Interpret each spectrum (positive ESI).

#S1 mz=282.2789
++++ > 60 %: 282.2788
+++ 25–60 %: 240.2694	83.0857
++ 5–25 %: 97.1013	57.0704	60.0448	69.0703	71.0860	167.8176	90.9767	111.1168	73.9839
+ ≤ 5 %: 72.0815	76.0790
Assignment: Composition C18H36NO+; not identified further. Retention time: 10.8 min.
Peak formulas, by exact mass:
m/z 57.0704 C4H9+
m/z 60.0448 C2H6NO+
m/z 69.0703 C5H9+
m/z 71.0860 C5H11+
m/z 72.0815 C4H10N+
m/z 83.0857 C6H11+
m/z 97.1013 C7H13+
m/z 111.1168 C8H15+
m/z 240.2694 C16H34N+
m/z 282.2788 C18H36NO+ (precursor)

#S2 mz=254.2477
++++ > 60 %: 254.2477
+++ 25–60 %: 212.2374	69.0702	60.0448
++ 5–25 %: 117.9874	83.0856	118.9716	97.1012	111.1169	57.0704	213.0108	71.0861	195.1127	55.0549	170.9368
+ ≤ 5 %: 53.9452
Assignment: Composition C16H32NO+; not identified further. Retention time: 10.8 min.
Candidates, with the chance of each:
N-(3-hydroxytetradecan-2-yl)acetamide, CCCCCCCCCCCC(O)C(C)NC(C)=O as [M+H-H2O]+ (24%)
N-[(Z)-tetradec-9-enyl]acetamide, CCCCC=CCCCCCCCCNC(C)=O as [M+H]+ (15%)
not listed (61%)
Peak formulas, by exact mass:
m/z 55.0549 C4H7+
m/z 57.0704 C4H9+
m/z 60.0448 C2H6NO+
m/z 69.0702 C5H9+
m/z 71.0861 C5H11+
m/z 83.0856 C6H11+
m/z 97.1012 C7H13+
m/z 111.1169 C8H15+
m/z 212.2374 C14H30N+
m/z 254.2477 C16H32NO+ (precursor)

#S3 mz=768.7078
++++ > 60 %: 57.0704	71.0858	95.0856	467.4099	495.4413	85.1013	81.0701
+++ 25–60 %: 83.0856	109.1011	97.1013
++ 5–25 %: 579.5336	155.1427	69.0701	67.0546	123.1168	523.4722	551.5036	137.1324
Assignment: Level 3: TG 44:0 | C47H90O6 | [M+NH4]+. Only the total of carbons and double bonds is known. Retention time: 10.8 min.
Peak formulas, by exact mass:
m/z 57.0704 C4H9+
m/z 67.0546 C5H7+
m/z 69.0701 C5H9+
m/z 71.0858 C5H11+
m/z 81.0701 C6H9+
m/z 83.0856 C6H11+
m/z 85.1013 C6H13+
m/z 95.0856 C7H11+
m/z 97.1013 C7H13+
m/z 109.1011 C8H13+
m/z 123.1168 C9H15+
m/z 137.1324 C10H17+
m/z 155.1427 C10H19O+
m/z 467.4099 C29H55O4+
m/z 495.4413 C31H59O4+
m/z 523.4722 C33H63O4+
m/z 551.5036 C35H67O4+
m/z 579.5336 C37H71O4+

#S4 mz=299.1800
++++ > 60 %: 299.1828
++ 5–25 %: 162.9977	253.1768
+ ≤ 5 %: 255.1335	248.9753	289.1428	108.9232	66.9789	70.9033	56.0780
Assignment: No annotation. Retention time: 10.8 min.

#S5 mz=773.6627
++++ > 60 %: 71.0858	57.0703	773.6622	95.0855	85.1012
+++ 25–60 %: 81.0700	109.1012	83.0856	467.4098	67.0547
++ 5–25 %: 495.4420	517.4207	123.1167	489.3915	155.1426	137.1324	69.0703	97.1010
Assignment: Ion formula probably C47H90NaO6+. Retention time: 10.9 min.
Peak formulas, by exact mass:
m/z 57.0703 C4H9+
m/z 67.0547 C5H7+
m/z 69.0703 C5H9+
m/z 71.0858 C5H11+
m/z 81.0700 C6H9+
m/z 83.0856 C6H11+
m/z 85.1012 C6H13+
m/z 95.0855 C7H11+
m/z 97.1010 C7H13+
m/z 109.1012 C8H13+
m/z 123.1167 C9H15+
m/z 137.1324 C10H17+
m/z 155.1426 C10H19O+
m/z 467.4098 C29H55O4+
m/z 489.3915 C29H54NaO4+
m/z 495.4420 C31H59O4+
m/z 517.4207 C31H58NaO4+
m/z 773.6622 C47H90NaO6+ (precursor)

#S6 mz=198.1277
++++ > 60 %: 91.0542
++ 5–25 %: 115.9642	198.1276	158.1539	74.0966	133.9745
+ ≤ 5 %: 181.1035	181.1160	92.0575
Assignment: Composition C14H16N+; not identified further. Likely class: Benzene and substituted derivatives. Retention time: 10.9 min.
Peak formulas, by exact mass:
m/z 91.0542 C7H7+
m/z 198.1276 C14H16N+ (precursor)

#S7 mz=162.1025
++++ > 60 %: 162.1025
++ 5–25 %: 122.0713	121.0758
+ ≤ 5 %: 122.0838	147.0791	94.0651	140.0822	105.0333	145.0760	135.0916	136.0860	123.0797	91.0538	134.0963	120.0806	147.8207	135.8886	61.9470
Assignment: Composition C9H12N3+; not identified further. Retention time: 11.0 min.
Peak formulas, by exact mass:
m/z 91.0538 C7H7+
m/z 94.0651 C6H8N+
m/z 120.0806 C8H10N+
m/z 121.0758 C7H9N2+
m/z 122.0713 C6H8N3+
m/z 122.0838 C7H10N2+•
m/z 135.0916 C8H11N2+
m/z 136.0860 C7H10N3+
m/z 145.0760 C9H9N2+
m/z 147.0791 C8H9N3+•
m/z 162.1025 C9H12N3+ (precursor)

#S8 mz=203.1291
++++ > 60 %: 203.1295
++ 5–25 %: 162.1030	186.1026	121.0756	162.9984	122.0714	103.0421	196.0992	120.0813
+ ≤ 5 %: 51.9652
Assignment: Composition C11H15N4+; not identified further. Retention time: 11.1 min.
Peak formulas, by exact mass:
m/z 103.0421 C7H5N+•
m/z 120.0813 C8H10N+
m/z 121.0756 C7H9N2+
m/z 122.0714 C6H8N3+
m/z 162.1030 C9H12N3+
m/z 186.1026 C11H12N3+
m/z 203.1295 C11H15N4+ (precursor)

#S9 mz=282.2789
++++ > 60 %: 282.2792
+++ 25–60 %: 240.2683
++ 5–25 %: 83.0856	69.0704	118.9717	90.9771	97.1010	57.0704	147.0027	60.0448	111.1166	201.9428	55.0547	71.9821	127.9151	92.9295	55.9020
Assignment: Composition C18H36NO+; not identified further. Retention time: 11.3 min.
Candidates, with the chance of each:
CCCCCCC=CCCCCCCCCNC(C)=O as [M+H]+ (in silico) (13%)
N-[(2S,3R)-3-hydroxyhexadecan-2-yl]acetamide, CCCCCCCCCCCCCC(O)C(C)NC(C)=O as [M+H-H2O]+ (8%)
not listed (79%)
Peak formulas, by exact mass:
m/z 55.0547 C4H7+
m/z 57.0704 C4H9+
m/z 60.0448 C2H6NO+
m/z 69.0704 C5H9+
m/z 83.0856 C6H11+
m/z 97.1010 C7H13+
m/z 111.1166 C8H15+
m/z 240.2683 C16H34N+
m/z 282.2792 C18H36NO+ (precursor)

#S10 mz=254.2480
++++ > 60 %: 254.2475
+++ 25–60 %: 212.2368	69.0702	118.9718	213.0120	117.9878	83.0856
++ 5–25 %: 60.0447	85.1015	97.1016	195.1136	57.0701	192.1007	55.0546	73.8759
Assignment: Composition C16H32NO+; not identified further. Retention time: 11.3 min.
Candidates, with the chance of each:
N-(3-hydroxytetradecan-2-yl)acetamide, CCCCCCCCCCCC(O)C(C)NC(C)=O as [M+H-H2O]+ (24%)
N-[(Z)-tetradec-9-enyl]acetamide, CCCCC=CCCCCCCCCNC(C)=O as [M+H]+ (15%)
not listed (61%)
Peak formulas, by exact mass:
m/z 55.0546 C4H7+
m/z 57.0701 C4H9+
m/z 60.0447 C2H6NO+
m/z 69.0702 C5H9+
m/z 83.0856 C6H11+
m/z 85.1015 C6H13+
m/z 97.1016 C7H13+
m/z 212.2368 C14H30N+
m/z 254.2475 C16H32NO+ (precursor)

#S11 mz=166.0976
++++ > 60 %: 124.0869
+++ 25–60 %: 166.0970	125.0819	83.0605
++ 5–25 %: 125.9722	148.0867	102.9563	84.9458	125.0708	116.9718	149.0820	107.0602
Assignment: C8H12N3O+; most likely C8H11N3O as [M+H]+. No structure assigned. Retention time: 11.4 min.
Candidates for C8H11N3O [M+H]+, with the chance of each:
N-(4,6-dimethylpyrimidin-2-yl)acetamide, CC(=O)Nc1nc(C)cc(C)n1 (8%)
N-(2,6-dimethylpyrimidin-4-yl)acetamide, CC(=O)Nc1cc(C)nc(C)n1 (in silico) (4%)
1-(4,6-dimethyl-1,3,5-triazin-2-yl)propan-2-one, CC(=O)Cc1nc(C)nc(C)n1 (4%)
not listed (84%)
Peak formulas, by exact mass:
m/z 83.0605 C4H7N2+
m/z 107.0602 C6H7N2+
m/z 124.0869 C6H10N3+
m/z 125.0708 C6H9N2O+
m/z 148.0867 C8H10N3+
m/z 166.0970 C8H12N3O+ (precursor)

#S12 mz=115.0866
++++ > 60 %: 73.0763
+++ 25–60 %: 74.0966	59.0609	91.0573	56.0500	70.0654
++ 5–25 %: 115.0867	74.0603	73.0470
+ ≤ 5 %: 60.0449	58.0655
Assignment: C5H11N2O+; most likely C5H10N2O as [M+H]+. No structure assigned. Retention time: 11.5 min.
Candidates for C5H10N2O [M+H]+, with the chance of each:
N-ethanimidoyl-N-methylacetamide, CC(=N)N(C)C(C)=O (7%)
N-(1-aminopropylidene)acetamide, CCC(N)=NC(C)=O (5%)
not listed (88%)
Peak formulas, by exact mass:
m/z 56.0500 C3H6N+
m/z 58.0655 C3H8N+
m/z 59.0609 C2H7N2+
m/z 60.0449 C2H6NO+
m/z 70.0654 C4H8N+
m/z 73.0763 C3H9N2+
m/z 74.0603 C3H8NO+
m/z 115.0867 C5H11N2O+ (precursor)

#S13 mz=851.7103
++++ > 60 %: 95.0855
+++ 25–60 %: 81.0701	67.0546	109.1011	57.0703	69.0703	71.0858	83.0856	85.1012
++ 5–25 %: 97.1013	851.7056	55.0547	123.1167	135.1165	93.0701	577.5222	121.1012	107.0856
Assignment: C53H96NaO6+; most likely C53H96O6 as [M+Na]+. No structure assigned. Likely class: Glycerolipids. Retention time: 11.5 min.
Peak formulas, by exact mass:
m/z 55.0547 C4H7+
m/z 57.0703 C4H9+
m/z 67.0546 C5H7+
m/z 69.0703 C5H9+
m/z 71.0858 C5H11+
m/z 81.0701 C6H9+
m/z 83.0856 C6H11+
m/z 85.1012 C6H13+
m/z 93.0701 C7H9+
m/z 95.0855 C7H11+
m/z 97.1013 C7H13+
m/z 107.0856 C8H11+
m/z 109.1011 C8H13+
m/z 121.1012 C9H13+
m/z 123.1167 C9H15+
m/z 135.1165 C10H15+
m/z 851.7056 C53H96NaO6+ (precursor)

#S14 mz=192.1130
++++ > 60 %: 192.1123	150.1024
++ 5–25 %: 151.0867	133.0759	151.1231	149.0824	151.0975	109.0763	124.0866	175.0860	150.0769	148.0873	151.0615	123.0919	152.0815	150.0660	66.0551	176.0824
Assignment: Composition C10H14N3O+; not identified further. Retention time: 11.6 min.
Peak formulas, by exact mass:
m/z 109.0763 C6H9N2+
m/z 123.0919 C7H11N2+
m/z 124.0866 C6H10N3+
m/z 133.0759 C8H9N2+
m/z 148.0873 C8H10N3+
m/z 150.0660 C7H8N3O+
m/z 150.1024 C8H12N3+
m/z 151.0867 C8H11N2O+
m/z 152.0815 C7H10N3O+
m/z 175.0860 C10H11N2O+
m/z 176.0824 C9H10N3O+
m/z 192.1123 C10H14N3O+ (precursor)

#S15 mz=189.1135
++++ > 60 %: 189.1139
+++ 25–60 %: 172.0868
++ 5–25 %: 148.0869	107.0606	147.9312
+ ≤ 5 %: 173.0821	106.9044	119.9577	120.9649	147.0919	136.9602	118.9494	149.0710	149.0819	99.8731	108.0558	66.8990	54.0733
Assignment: Composition C10H13N4+; not identified further. Retention time: 11.6 min.
Peak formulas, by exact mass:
m/z 107.0606 C6H7N2+
m/z 108.0558 C5H6N3+
m/z 147.0919 C9H11N2+
m/z 148.0869 C8H10N3+
m/z 149.0819 C7H9N4+
m/z 172.0868 C10H10N3+
m/z 173.0821 C9H9N4+
m/z 189.1139 C10H13N4+ (precursor)

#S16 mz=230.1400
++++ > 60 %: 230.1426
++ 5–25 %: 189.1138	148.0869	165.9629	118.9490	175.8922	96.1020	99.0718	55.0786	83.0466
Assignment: Not annotated. Retention time: 11.7 min.

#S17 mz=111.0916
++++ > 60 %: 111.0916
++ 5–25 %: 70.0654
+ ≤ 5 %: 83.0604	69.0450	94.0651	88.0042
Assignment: Composition C6H11N2+; not identified further. Retention time: 11.8 min.
Peak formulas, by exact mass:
m/z 69.0450 C3H5N2+
m/z 70.0654 C4H8N+
m/z 83.0604 C4H7N2+
m/z 94.0651 C6H8N+
m/z 111.0916 C6H11N2+ (precursor)

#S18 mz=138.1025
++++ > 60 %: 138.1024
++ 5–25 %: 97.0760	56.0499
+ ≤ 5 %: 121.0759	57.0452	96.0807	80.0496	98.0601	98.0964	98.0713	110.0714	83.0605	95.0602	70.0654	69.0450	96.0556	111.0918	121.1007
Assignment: Composition C7H12N3+; not identified further. Retention time: 11.8 min.
Peak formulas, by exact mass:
m/z 56.0499 C3H6N+
m/z 57.0452 C2H5N2+
m/z 69.0450 C3H5N2+
m/z 70.0654 C4H8N+
m/z 80.0496 C5H6N+
m/z 83.0605 C4H7N2+
m/z 95.0602 C5H7N2+
m/z 96.0556 C4H6N3+
m/z 96.0807 C6H10N+
m/z 97.0760 C5H9N2+
m/z 98.0713 C4H8N3+
m/z 98.0964 C6H12N+
m/z 110.0714 C5H8N3+
m/z 111.0918 C6H11N2+
m/z 121.0759 C7H9N2+
m/z 138.1024 C7H12N3+ (precursor)

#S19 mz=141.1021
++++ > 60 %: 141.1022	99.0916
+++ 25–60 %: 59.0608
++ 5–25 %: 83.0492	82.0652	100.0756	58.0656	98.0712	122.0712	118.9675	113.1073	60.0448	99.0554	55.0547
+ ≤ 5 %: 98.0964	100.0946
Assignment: Composition C7H13N2O+; not identified further. Retention time: 11.8 min.
Peak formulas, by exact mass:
m/z 55.0547 C4H7+
m/z 58.0656 C3H8N+
m/z 59.0608 C2H7N2+
m/z 60.0448 C2H6NO+
m/z 82.0652 C5H8N+
m/z 83.0492 C5H7O+
m/z 98.0964 C6H12N+
m/z 99.0554 C4H7N2O+
m/z 99.0916 C5H11N2+
m/z 100.0756 C5H10NO+
m/z 113.1073 C6H13N2+
m/z 141.1022 C7H13N2O+ (precursor)

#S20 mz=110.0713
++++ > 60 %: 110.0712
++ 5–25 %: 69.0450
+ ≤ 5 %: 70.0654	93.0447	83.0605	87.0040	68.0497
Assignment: Composition C5H8N3+; not identified further. Retention time: 11.8 min.
Peak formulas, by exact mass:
m/z 68.0497 C4H6N+
m/z 69.0450 C3H5N2+
m/z 70.0654 C4H8N+
m/z 83.0605 C4H7N2+
m/z 93.0447 C5H5N2+
m/z 110.0712 C5H8N3+ (precursor)

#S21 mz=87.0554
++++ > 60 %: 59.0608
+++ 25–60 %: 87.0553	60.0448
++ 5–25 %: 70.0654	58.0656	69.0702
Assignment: C3H7N2O+; most likely C3H6N2O as [M+H]+. No structure assigned. Likely class: Carboxylic acids and derivatives. Retention time: 11.8 min.
Candidates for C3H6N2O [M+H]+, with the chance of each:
N-methanimidoyl-N-methylformamide, CN(C=N)C=O (19%)
3-aminoazetidin-2-one, NC1CNC1=O (7%)
N-(methyliminomethyl)formamide, CN=CNC=O (5%)
not listed (69%)
Peak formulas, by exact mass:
m/z 59.0608 C2H7N2+
m/z 60.0448 C2H6NO+
m/z 87.0553 C3H7N2O+ (precursor)

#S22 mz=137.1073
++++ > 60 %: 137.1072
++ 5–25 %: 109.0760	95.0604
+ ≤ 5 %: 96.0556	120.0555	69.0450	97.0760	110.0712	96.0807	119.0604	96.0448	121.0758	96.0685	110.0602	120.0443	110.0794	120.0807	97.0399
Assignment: Composition C8H13N2+; not identified further. Retention time: 11.8 min.
Candidates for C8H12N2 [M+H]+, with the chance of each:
2-ethyl-3,5-dimethylpyrazine, CCc1ncc(C)nc1C (14%)
2,3,5,6-Tetramethylpyrazine, Cc1nc(C)c(C)nc1C (6%)
3-Ethyl-2,5-dimethylpyrazine, CCc1nc(C)cnc1C (6%)
2-Isopropyl-5-methylpyrazine, Cc1cnc(C(C)C)cn1 (4%)
5-Ethyl-2,3-dimethylpyrazine, CCc1cnc(C)c(C)n1 (3%)
not listed (67%)
Peak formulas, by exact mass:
m/z 69.0450 C3H5N2+
m/z 95.0604 C5H7N2+
m/z 96.0807 C6H10N+
m/z 97.0760 C5H9N2+
m/z 109.0760 C6H9N2+
m/z 120.0807 C8H10N+
m/z 121.0758 C7H9N2+
m/z 137.1072 C8H13N2+ (precursor)

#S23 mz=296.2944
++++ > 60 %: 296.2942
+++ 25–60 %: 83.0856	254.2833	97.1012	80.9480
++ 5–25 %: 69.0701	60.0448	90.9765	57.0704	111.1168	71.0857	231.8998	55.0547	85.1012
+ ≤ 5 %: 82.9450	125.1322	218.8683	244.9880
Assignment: Composition C19H38NO+; not identified further. Retention time: 11.8 min.
Peak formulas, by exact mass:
m/z 55.0547 C4H7+
m/z 57.0704 C4H9+
m/z 60.0448 C2H6NO+
m/z 69.0701 C5H9+
m/z 71.0857 C5H11+
m/z 83.0856 C6H11+
m/z 85.1012 C6H13+
m/z 97.1012 C7H13+
m/z 111.1168 C8H15+
m/z 125.1322 C9H17+
m/z 254.2833 C17H36N+
m/z 296.2942 C19H38NO+ (precursor)

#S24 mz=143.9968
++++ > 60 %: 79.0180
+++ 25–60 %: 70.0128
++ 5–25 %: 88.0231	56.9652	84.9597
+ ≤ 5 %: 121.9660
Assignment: Not annotated. Retention time: 12.0 min.

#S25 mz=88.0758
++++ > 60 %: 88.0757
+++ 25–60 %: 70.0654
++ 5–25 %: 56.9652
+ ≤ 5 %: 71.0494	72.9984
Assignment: C4H10NO+; most likely C4H9NO as [M+H]+. No structure assigned. Retention time: 12.2 min.
Candidates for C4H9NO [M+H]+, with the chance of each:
3-iminobutan-2-ol, CC(=N)C(C)O (13%)
4-iminobutan-2-ol, CC(O)CC=N (8%)
4-iminobutan-1-ol, N=CCCCO (5%)
not listed (74%)
Peak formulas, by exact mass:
m/z 70.0654 C4H8N+
m/z 71.0494 C4H7O+
m/z 88.0757 C4H10NO+ (precursor)

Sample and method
Species: Escherichia coli
Acquired on: Q Exactive
Preparation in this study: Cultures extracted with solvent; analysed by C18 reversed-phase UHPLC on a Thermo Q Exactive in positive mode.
Method: C18 RP-UHPLC positive, Q Exactive
Data set: cheese cultures - Jan 2018
Repository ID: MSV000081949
